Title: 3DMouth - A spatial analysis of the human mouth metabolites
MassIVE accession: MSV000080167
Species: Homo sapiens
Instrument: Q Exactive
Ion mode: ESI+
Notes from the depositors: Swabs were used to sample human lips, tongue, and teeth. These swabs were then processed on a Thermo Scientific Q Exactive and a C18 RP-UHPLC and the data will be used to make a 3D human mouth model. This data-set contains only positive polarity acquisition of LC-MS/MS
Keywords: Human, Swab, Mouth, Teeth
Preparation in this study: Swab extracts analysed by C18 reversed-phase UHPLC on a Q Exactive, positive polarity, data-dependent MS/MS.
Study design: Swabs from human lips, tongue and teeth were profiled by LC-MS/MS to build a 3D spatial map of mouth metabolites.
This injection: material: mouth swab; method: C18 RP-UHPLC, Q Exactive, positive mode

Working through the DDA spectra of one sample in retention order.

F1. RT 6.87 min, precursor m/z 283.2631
strong (>30%): 81.0704 [C6H9+] 83.0861 [C6H11+] 85.1017 [C6H13+] 95.0860 [C7H11+] 97.1016 [C7H13+] 109.1015 [C8H13+] 121.1013 [C9H13+] 135.1168 [C10H15+] 149.1324 [C11H17+] 247.2418 [C18H31+ loss of 2 H2O]
What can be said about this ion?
Ion formula C18H35O2+; adduct and structure open.

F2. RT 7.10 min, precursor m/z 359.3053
strong (>30%): 123.0918 [C7H11N2+] 359.3052 [C23H39N2O+ precursor]
medium (5-30%): 106.0654 [C7H8N+] 124.0758 [C7H10NO+] 124.0952 149.0708 [C8H9N2O+]
weak (<5%): 108.0684
What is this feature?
Ion C23H39N2O+, likely [M+H]+ of C23H38N2O; structure open. Class: Benzene and substituted derivatives.

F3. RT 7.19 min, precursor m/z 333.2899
strong (>30%): 123.0918 [C7H11N2+] 333.2896 [C21H37N2O+ precursor]
medium (5-30%): 106.0654 [C7H8N+] 108.0684 124.0757 [C7H10NO+] 124.0952 163.1116 [C11H15O+] 219.1741 [C15H23O+]
weak (<5%): 107.0494
Which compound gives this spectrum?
Ion C21H37N2O+, likely [M+H]+ of C21H36N2O; structure open. Class: Benzene and substituted derivatives.
Possible structures for C21H36N2O [M+H]+ (probability): N-(3-amino-4-methylphenyl)tetradecanamide, CCCCCCCCCCCCCC(=O)Nc1ccc(C)c(N)c1, p=15%; CCCCCCCCCCCCCC(=O)Nc1cc(N)ccc1C (in silico), p=3%; something else, p=82%

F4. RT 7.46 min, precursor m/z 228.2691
strong (>30%): 228.2684 [C15H34N+ precursor]
medium (5-30%): 116.1436 [C7H18N+]
weak (<5%): 81.0711 83.0870 85.1018 [C6H13+] 89.0602 95.0861 103.0757 109.1027 117.1483
What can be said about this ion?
Ion formula C15H34N+; adduct and structure open. Class: Organonitrogen compounds.

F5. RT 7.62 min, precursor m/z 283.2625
strong (>30%): 81.0704 [C6H9+] 83.0861 [C6H11+] 95.0859 [C7H11+] 97.1016 [C7H13+] 107.0858 [C8H11+] 109.1014 [C8H13+] 121.1013 [C9H13+] 135.1168 [C10H15+] 149.1324 [C11H17+] 247.2419 [C18H31+ loss of 2 H2O]
Annotation?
Ion formula C18H35O2+; adduct and structure open.

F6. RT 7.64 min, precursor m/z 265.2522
strong (>30%): 81.0704 [C6H9+] 83.0861 [C6H11+] 95.0860 [C7H11+] 97.1016 [C7H13+] 109.1014 [C8H13+] 121.1014 [C9H13+] 135.1169 [C10H15+] 247.2418 [C18H31+ loss of H2O] 265.2522 [C18H33O+ precursor]
medium (5-30%): 103.0757
Identity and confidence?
Ion formula C18H33O+; adduct and structure open.

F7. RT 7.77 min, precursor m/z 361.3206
strong (>30%): 123.0918 [C7H11N2+] 361.3208 [C23H41N2O+ precursor]
medium (5-30%): 106.0654 [C7H8N+] 124.0757 [C7H10NO+] 124.0952
weak (<5%): 108.0684
What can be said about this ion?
Ion formula C23H41N2O+; adduct and structure open. Class: Benzene and substituted derivatives.

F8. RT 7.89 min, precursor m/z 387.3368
strong (>30%): 123.0917 [C7H11N2+] 387.3365 [C25H43N2O+ precursor]
medium (5-30%): 106.0654 [C7H8N+] 108.0684 124.0757 [C7H10NO+] 124.0952 149.0708 [C8H9N2O+] 155.0701
weak (<5%): 173.0807
Best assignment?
Ion C25H43N2O+, likely [M+H]+ of C25H42N2O; structure open. Class: Benzene and substituted derivatives.

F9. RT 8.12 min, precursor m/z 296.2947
strong (>30%): 296.2945 [C19H38NO+ precursor]
medium (5-30%): 83.0861 [C6H11+] 95.0860 [C7H11+] 97.1016 [C7H13+] 100.0761 [C5H10NO+] 103.0757 114.0916 [C6H12NO+] 128.1071 [C7H14NO+] 142.1226 [C8H16NO+] 186.2215 [C12H28N+]
Which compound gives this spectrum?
Ion C19H38NO+, likely [M+H]+ of C19H37NO; structure open.

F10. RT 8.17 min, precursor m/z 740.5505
strong (>30%): 309.2784 [C20H37O2+]
medium (5-30%): 89.0602 [C4H9O2+] 103.0757 [C5H11O2+] 133.0859 [C6H13O3+] 310.2817
weak (<5%): 81.0704 83.0861 95.0859 97.1016 177.1120
Identity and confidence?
Ion C38H78NO12+, likely [M+NH4]+ of C38H74O12; structure open. Class: Fatty Acyls.
Possible structures for C38H74O12 [M+NH4]+ (probability): CCCCCCCCC=CCCCCCCCC(=O)OCCOCCOCCOCCOCCOCCOCCOCCOCCOCCO (in silico), p=22%; something else, p=78%

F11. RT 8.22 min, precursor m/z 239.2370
strong (>30%): 81.0705 [C6H9+] 83.0861 [C6H11+] 85.1017 [C6H13+] 95.0860 [C7H11+] 109.1015 [C8H13+]
medium (5-30%): 82.0739 96.0904 97.1017 [C7H13+] 123.1170 [C9H15+]
weak (<5%): 200.2375
Which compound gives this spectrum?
Ion formula C16H31O+; adduct and structure open. Class: Fatty Acyls.

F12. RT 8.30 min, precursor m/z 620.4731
strong (>30%): 103.0757 [C5H11O2+] 307.2627 [C20H35O2+]
medium (5-30%): 81.0704 [C6H9+] 89.0602 95.0859 [C7H11+] 109.1014 [C8H13+] 147.1015 [C7H15O3+] 308.2660 309.2772 [C20H37O2+]
weak (<5%): 620.4730 [C33H66NO9+ precursor]
Annotation?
Ion C33H66NO9+, likely [M+NH4]+ of C33H62O9; structure open.
Possible structures for C33H62O9 [M+NH4]+ (probability): CCCCCC=CCC=CCCCCCCCC(=O)OCCOCCOCCOCCOCCOCCOCCOC (in silico), p=13%; something else, p=87%

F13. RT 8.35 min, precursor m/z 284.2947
strong (>30%): 284.2950 [C18H38NO+ precursor]
weak (<5%): 81.0705 [C6H9+] 83.0860 [C6H11+] 85.1017 [C6H13+] 95.0859 [C7H11+] 97.1016 [C7H13+] 121.1013 [C9H13+] 135.1168 [C10H15+] 186.2216 [C12H28N+ loss of C6H10O] 233.8996
Annotation?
Ion C18H38NO+, likely [M+H]+ of C18H37NO; structure open.

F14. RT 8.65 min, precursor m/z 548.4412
strong (>30%): 431.3264 [C26H43N2O3+] 432.3296
medium (5-30%): 83.0861 [C6H11+] 103.0757 [C5H11O2+] 149.0709 [C8H9N2O+] 167.0814 [C8H11N2O2+] 387.3360 [C25H43N2O+] 413.3156 414.3186 513.4050 [C32H53N2O3+ loss of H2O + NH3]
What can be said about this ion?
Ion C32H58N3O4+, likely [M+NH4]+ of C32H54N2O4; structure open.

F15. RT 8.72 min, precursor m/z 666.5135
strong (>30%): 309.2784 [C20H37O2+] 355.0694
medium (5-30%): 91.0578 103.0757 [C5H11O2+] 147.1014 [C7H15O3+] 285.0092 286.0094 310.2816 356.0700 357.0675
Best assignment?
Ion C35H72NO10+, likely [M+NH4]+ of C35H68O10; structure open. Class: Fatty Acyls.
Possible structures for C35H68O10 [M+NH4]+ (probability): CCCCCCCCC=CCCCCCCCC(=O)OCCOCCOCCOCCOCCOCCOCCOCCOC (in silico), p=14%; something else, p=86%

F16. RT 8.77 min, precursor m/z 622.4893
strong (>30%): 309.2784 [C20H37O2+]
medium (5-30%): 91.0579 103.0757 [C5H11O2+] 147.1014 [C7H15O3+] 285.0093 310.2817 355.0695 356.0702
weak (<5%): 357.0677 622.4901 [C33H68NO9+ precursor]
Identity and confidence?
Ion C33H68NO9+, likely [M+NH4]+ of C33H64O9; structure open. Class: Fatty Acyls.
Possible structures for C33H64O9 [M+NH4]+ (probability): CCCCCCCCC=CCCCCCCCC(=O)OCCOCCOCCOCCOCCOCCOCCOC (in silico), p=17%; something else, p=83%

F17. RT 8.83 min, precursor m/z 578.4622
strong (>30%): 309.2784 [C20H37O2+]
medium (5-30%): 103.0757 [C5H11O2+] 310.2817
weak (<5%): 83.0861 95.0859 147.1014 311.2852 578.4635 [C31H64NO8+ precursor]
What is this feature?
Ion C31H64NO8+, likely [M+NH4]+ of C31H60O8; structure open. Class: Fatty Acyls.
Possible structures for C31H60O8 [M+NH4]+ (probability): CCCCCCCCC=CCCCCCCCC(=O)OCCOCCOCCOCCOCCOCCOC (in silico), p=17%; something else, p=83%

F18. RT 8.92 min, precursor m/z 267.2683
strong (>30%): 81.0704 [C6H9+] 83.0861 [C6H11+] 85.1017 [C6H13+] 95.0860 [C7H11+] 97.1016 [C7H13+] 109.1014 [C8H13+]
medium (5-30%): 96.0892 103.0757 111.1171 [C8H15+] 123.1170 [C9H15+]
Best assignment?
Ion formula C18H35O+; adduct and structure open. Class: Fatty Acyls.
Possible structures for C18H36O2 [M+H-H2O]+ (probability): stearic acid, CCCCCCCCCCCCCCCCCC(=O)O, p=10%; something else, p=90%

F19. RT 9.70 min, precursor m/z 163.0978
strong (>30%): 81.0453 [C4H5N2+ loss of C4H6N2] 122.0715 [C6H8N3+ loss of C2H3N] 123.0791 [C6H9N3+•] 136.0869 [C7H10N3+ loss of HCN] 163.0976 [C8H11N4+ precursor]
medium (5-30%): 82.0531 83.0609 [C4H7N2+ loss of C4H4N2] 95.0608 [C5H7N2+ loss of C3H4N2] 97.0764 [C5H9N2+ loss of C3H2N2] 124.0869 [C6H10N3+ loss of C2HN]
What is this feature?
Ion formula C8H11N4+; adduct and structure open.

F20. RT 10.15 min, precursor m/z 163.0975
strong (>30%): 81.0453 [C4H5N2+ loss of C4H6N2] 122.0714 [C6H8N3+ loss of C2H3N] 136.0868 [C7H10N3+ loss of HCN] 163.0976 [C8H11N4+ precursor]
medium (5-30%): 82.0531 83.0609 [C4H7N2+ loss of C4H4N2] 95.0608 [C5H7N2+ loss of C3H4N2] 97.0764 [C5H9N2+ loss of C3H2N2] 123.0790 [C6H9N3+•] 140.0817
Annotation?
Ion formula C8H11N4+; adduct and structure open.

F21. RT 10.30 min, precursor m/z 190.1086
strong (>30%): 148.0867 [C8H10N3+ loss of CH2N2] 149.0820 [C7H9N4+ loss of C2H3N] 190.1083 [C9H12N5+ precursor]
medium (5-30%): 80.0500 [C5H6N+] 107.0607 [C6H7N2+ loss of C3H5N3] 108.0561 [C5H6N3+ loss of C4H6N2] 110.0716 [C5H8N3+ loss of C4H4N2] 122.0715 [C6H8N3+ loss of C3H4N2] 124.0870 [C6H10N3+ loss of C3H2N2] 150.0892 [C7H10N4+•]
Which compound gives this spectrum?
Ion formula C9H12N5+; adduct and structure open.

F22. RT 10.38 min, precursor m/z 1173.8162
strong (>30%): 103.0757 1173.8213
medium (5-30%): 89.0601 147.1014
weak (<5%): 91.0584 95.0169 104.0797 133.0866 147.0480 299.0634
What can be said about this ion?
No confident match or formula.

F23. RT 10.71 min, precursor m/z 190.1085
strong (>30%): 148.0867 [C8H10N3+ loss of CH2N2] 149.0820 [C7H9N4+ loss of C2H3N] 190.1082 [C9H12N5+ precursor]
medium (5-30%): 107.0607 [C6H7N2+ loss of C3H5N3] 108.0561 [C5H6N3+ loss of C4H6N2] 110.0716 [C5H8N3+ loss of C4H4N2] 122.0714 [C6H8N3+ loss of C3H4N2] 124.0871 [C6H10N3+ loss of C3H2N2] 150.0892 [C7H10N4+•] 173.0818 [C9H9N4+ loss of NH3]
What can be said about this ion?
Ion formula C9H12N5+; adduct and structure open.

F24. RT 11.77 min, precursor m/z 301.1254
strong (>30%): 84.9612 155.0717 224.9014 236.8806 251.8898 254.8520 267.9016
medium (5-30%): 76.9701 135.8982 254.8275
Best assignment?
Not annotated.

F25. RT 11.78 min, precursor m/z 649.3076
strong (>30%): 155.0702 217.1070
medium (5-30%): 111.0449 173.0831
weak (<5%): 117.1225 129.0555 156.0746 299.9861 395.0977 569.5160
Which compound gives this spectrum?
No annotation.

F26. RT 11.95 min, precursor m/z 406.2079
strong (>30%): 155.0704 173.0833 [C11H11NO+•] 217.1105 [C13H15NO2+•] 389.1809 [C18H29O9+ loss of NH3]
medium (5-30%): 111.0454 [C6H7O2+] 156.0748 173.0690 217.0918 314.0833 390.1927
Identity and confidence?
Ion formula C18H32NO9+; adduct and structure open. Class: Carboxylic acids and derivatives.

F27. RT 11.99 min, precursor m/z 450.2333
strong (>30%): 155.0702 433.2065 [C20H33O10+ loss of NH3]
medium (5-30%): 83.0497 [C5H7O+] 111.0457 156.0736 173.0832 [C11H11NO+•] 217.1070 [C10H17O5+] 389.1805 [C18H29O9+ loss of C2H7NO] 434.2100
weak (<5%): 127.0770
Which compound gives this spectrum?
Ion formula C20H36NO10+; adduct and structure open. Class: Carboxylic acids and derivatives.
